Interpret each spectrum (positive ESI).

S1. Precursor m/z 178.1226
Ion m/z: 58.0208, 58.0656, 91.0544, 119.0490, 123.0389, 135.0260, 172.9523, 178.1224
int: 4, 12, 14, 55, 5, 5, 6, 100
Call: The ion is C11H16NO+. Confidence 1.00. Eluted at 127 s.
Annotated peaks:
58.0656: C3H8N+ loss of C8H8O
91.0544: C7H7+ loss of C4H9NO
119.0490: C8H7O+ loss of C3H9N
178.1224: C11H16NO+ precursor
Structure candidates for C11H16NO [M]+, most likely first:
0.34 (3-formylphenyl)methyl-trimethylazanium, C[N+](C)(C)Cc1cccc(C=O)c1
0.27 (2-formylphenyl)methyl-trimethylazanium, C[N+](C)(C)Cc1ccccc1C=O
0.16 trimethyl(phenacyl)azanium, C[N+](C)(C)CC(=O)c1ccccc1
0.04 (4-formylphenyl)methyl-trimethylazanium, C[N+](C)(C)Cc1ccc(C=O)cc1
0.19 something else

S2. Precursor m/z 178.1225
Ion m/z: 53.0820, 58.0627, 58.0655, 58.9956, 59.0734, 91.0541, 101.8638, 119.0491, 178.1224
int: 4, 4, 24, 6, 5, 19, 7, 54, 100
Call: The ion is C11H16NO+. Confidence 1.00. Eluted at 150 s.
Annotated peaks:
58.0655: C3H8N+ loss of C8H8O
91.0541: C7H7+ loss of C4H9NO
119.0491: C8H7O+ loss of C3H9N
178.1224: C11H16NO+ precursor
Structure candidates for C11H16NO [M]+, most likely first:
0.33 (3-formylphenyl)methyl-trimethylazanium, C[N+](C)(C)Cc1cccc(C=O)c1
0.27 (2-formylphenyl)methyl-trimethylazanium, C[N+](C)(C)Cc1ccccc1C=O
0.16 trimethyl(phenacyl)azanium, C[N+](C)(C)CC(=O)c1ccccc1
0.04 (4-formylphenyl)methyl-trimethylazanium, C[N+](C)(C)Cc1ccc(C=O)cc1
0.20 something else

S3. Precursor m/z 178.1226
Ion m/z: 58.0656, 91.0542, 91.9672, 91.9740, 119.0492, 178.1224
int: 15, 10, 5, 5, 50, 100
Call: The ion is C11H16NO+. Confidence 1.00. Eluted at 172 s.
Annotated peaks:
58.0656: C3H8N+ loss of C8H8O
91.0542: C7H7+ loss of C4H9NO
119.0492: C8H7O+ loss of C3H9N
178.1224: C11H16NO+ precursor
Structure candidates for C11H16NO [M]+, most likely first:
0.34 (3-formylphenyl)methyl-trimethylazanium, C[N+](C)(C)Cc1cccc(C=O)c1
0.27 (2-formylphenyl)methyl-trimethylazanium, C[N+](C)(C)Cc1ccccc1C=O
0.16 trimethyl(phenacyl)azanium, C[N+](C)(C)CC(=O)c1ccccc1
0.04 (4-formylphenyl)methyl-trimethylazanium, C[N+](C)(C)Cc1ccc(C=O)cc1
0.19 something else

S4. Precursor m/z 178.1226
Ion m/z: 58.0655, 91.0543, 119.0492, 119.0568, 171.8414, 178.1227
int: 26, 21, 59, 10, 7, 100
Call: Likely formula C11H15NO ([M+H]+, ion C11H16NO+). Confidence 0.95. Eluted at 194 s.
Annotated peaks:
58.0655: C3H8N+ loss of C8H8O
91.0543: C7H7+ loss of C4H9NO
119.0492: C8H7O+ loss of C3H9N
178.1227: C11H16NO+ precursor
Structure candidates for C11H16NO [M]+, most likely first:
0.15 trimethyl(phenacyl)azanium, C[N+](C)(C)CC(=O)c1ccccc1
0.04 (3-formylphenyl)methyl-trimethylazanium, C[N+](C)(C)Cc1cccc(C=O)c1
0.03 [(E)-2-(4-hydroxyphenyl)ethenyl]-trimethylazanium, C[N+](C)(C)C=Cc1ccc(O)cc1
0.78 something else

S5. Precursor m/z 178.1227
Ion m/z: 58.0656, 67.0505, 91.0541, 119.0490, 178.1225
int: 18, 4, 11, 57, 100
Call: The ion is C11H16NO+. Likely class: Benzene and substituted derivatives. Confidence 1.00. Eluted at 217 s.
Annotated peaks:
58.0656: C3H8N+ loss of C8H8O
91.0541: C7H7+ loss of C4H9NO
119.0490: C8H7O+ loss of C3H9N
178.1225: C11H16NO+ precursor
Structure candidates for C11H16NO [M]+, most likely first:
0.34 (3-formylphenyl)methyl-trimethylazanium, C[N+](C)(C)Cc1cccc(C=O)c1
0.27 (2-formylphenyl)methyl-trimethylazanium, C[N+](C)(C)Cc1ccccc1C=O
0.16 trimethyl(phenacyl)azanium, C[N+](C)(C)CC(=O)c1ccccc1
0.04 (4-formylphenyl)methyl-trimethylazanium, C[N+](C)(C)Cc1ccc(C=O)cc1
0.19 something else

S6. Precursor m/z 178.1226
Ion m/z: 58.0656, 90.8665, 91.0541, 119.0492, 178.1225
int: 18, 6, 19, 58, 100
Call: The ion is C11H16NO+. Likely class: Benzene and substituted derivatives. Confidence 1.00. Eluted at 239 s.
Annotated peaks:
58.0656: C3H8N+ loss of C8H8O
91.0541: C7H7+ loss of C4H9NO
119.0492: C8H7O+ loss of C3H9N
178.1225: C11H16NO+ precursor
Structure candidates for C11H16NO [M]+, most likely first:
0.34 (3-formylphenyl)methyl-trimethylazanium, C[N+](C)(C)Cc1cccc(C=O)c1
0.27 (2-formylphenyl)methyl-trimethylazanium, C[N+](C)(C)Cc1ccccc1C=O
0.16 trimethyl(phenacyl)azanium, C[N+](C)(C)CC(=O)c1ccccc1
0.04 (4-formylphenyl)methyl-trimethylazanium, C[N+](C)(C)Cc1ccc(C=O)cc1
0.19 something else

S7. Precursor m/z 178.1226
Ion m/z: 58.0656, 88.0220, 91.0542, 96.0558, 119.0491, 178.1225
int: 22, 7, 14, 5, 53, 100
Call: The ion is C11H16NO+. Likely class: Benzene and substituted derivatives. Confidence 1.00. Eluted at 261 s.
Annotated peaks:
58.0656: C3H8N+ loss of C8H8O
91.0542: C7H7+ loss of C4H9NO
119.0491: C8H7O+ loss of C3H9N
178.1225: C11H16NO+ precursor
Structure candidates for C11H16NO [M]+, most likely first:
0.34 (3-formylphenyl)methyl-trimethylazanium, C[N+](C)(C)Cc1cccc(C=O)c1
0.27 (2-formylphenyl)methyl-trimethylazanium, C[N+](C)(C)Cc1ccccc1C=O
0.16 trimethyl(phenacyl)azanium, C[N+](C)(C)CC(=O)c1ccccc1
0.04 (4-formylphenyl)methyl-trimethylazanium, C[N+](C)(C)Cc1ccc(C=O)cc1
0.19 something else

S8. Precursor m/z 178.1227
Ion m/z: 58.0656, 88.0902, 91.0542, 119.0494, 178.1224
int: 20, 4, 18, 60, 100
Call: The ion is C11H16NO+. Likely class: Benzene and substituted derivatives. Confidence 1.00. Eluted at 283 s.
Annotated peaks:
58.0656: C3H8N+ loss of C8H8O
91.0542: C7H7+ loss of C4H9NO
119.0494: C8H7O+ loss of C3H9N
178.1224: C11H16NO+ precursor
Structure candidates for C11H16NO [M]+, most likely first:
0.34 (3-formylphenyl)methyl-trimethylazanium, C[N+](C)(C)Cc1cccc(C=O)c1
0.27 (2-formylphenyl)methyl-trimethylazanium, C[N+](C)(C)Cc1ccccc1C=O
0.16 trimethyl(phenacyl)azanium, C[N+](C)(C)CC(=O)c1ccccc1
0.04 (4-formylphenyl)methyl-trimethylazanium, C[N+](C)(C)Cc1ccc(C=O)cc1
0.19 something else

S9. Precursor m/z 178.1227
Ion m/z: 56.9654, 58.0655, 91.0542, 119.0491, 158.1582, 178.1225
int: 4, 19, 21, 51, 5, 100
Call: The ion is C11H16NO+. Likely class: Benzene and substituted derivatives. Confidence 1.00. Eluted at 306 s.
Annotated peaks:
58.0655: C3H8N+ loss of C8H8O
91.0542: C7H7+ loss of C4H9NO
119.0491: C8H7O+ loss of C3H9N
178.1225: C11H16NO+ precursor
Structure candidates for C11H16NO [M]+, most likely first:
0.34 (3-formylphenyl)methyl-trimethylazanium, C[N+](C)(C)Cc1cccc(C=O)c1
0.27 (2-formylphenyl)methyl-trimethylazanium, C[N+](C)(C)Cc1ccccc1C=O
0.16 trimethyl(phenacyl)azanium, C[N+](C)(C)CC(=O)c1ccccc1
0.04 (4-formylphenyl)methyl-trimethylazanium, C[N+](C)(C)Cc1ccc(C=O)cc1
0.19 something else

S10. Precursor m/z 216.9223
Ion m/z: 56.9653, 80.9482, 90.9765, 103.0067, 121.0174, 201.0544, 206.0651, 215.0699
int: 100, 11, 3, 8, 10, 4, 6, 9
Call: No confident match or formula. Eluted at 321 s.

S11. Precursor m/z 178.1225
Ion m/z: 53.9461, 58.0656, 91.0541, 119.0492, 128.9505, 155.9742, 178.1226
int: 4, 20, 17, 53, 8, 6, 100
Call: The ion is C11H16NO+. Confidence 1.00. Eluted at 328 s.
Annotated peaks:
58.0656: C3H8N+ loss of C8H8O
91.0541: C7H7+ loss of C4H9NO
119.0492: C8H7O+ loss of C3H9N
178.1226: C11H16NO+ precursor
Structure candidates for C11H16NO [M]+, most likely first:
0.34 (3-formylphenyl)methyl-trimethylazanium, C[N+](C)(C)Cc1cccc(C=O)c1
0.27 (2-formylphenyl)methyl-trimethylazanium, C[N+](C)(C)Cc1ccccc1C=O
0.16 trimethyl(phenacyl)azanium, C[N+](C)(C)CC(=O)c1ccccc1
0.04 (4-formylphenyl)methyl-trimethylazanium, C[N+](C)(C)Cc1ccc(C=O)cc1
0.19 something else

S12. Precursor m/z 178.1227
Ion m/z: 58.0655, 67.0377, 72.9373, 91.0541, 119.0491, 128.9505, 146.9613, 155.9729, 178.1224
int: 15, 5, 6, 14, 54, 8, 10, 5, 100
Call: The ion is C11H16NO+. Confidence 1.00. Eluted at 350 s.
Annotated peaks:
58.0655: C3H8N+ loss of C8H8O
91.0541: C7H7+ loss of C4H9NO
119.0491: C8H7O+ loss of C3H9N
178.1224: C11H16NO+ precursor
Structure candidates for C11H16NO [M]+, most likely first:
0.22 (2-formylphenyl)methyl-trimethylazanium, C[N+](C)(C)Cc1ccccc1C=O
0.17 trimethyl(phenacyl)azanium, C[N+](C)(C)CC(=O)c1ccccc1
0.11 (3-formylphenyl)methyl-trimethylazanium, C[N+](C)(C)Cc1cccc(C=O)c1
0.07 (4-formylphenyl)methyl-trimethylazanium, C[N+](C)(C)Cc1ccc(C=O)cc1
0.43 something else

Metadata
Mass spectrometer: Q Exactive
Preparation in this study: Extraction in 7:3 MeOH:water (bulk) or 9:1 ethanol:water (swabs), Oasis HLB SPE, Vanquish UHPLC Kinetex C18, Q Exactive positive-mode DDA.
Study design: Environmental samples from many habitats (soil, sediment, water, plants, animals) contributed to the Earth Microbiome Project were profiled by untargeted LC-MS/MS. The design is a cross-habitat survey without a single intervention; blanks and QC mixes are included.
Sample metadata: run type: pooled QC; method: C18 reversed-phase, positive mode, Q Exactive DDA
Project: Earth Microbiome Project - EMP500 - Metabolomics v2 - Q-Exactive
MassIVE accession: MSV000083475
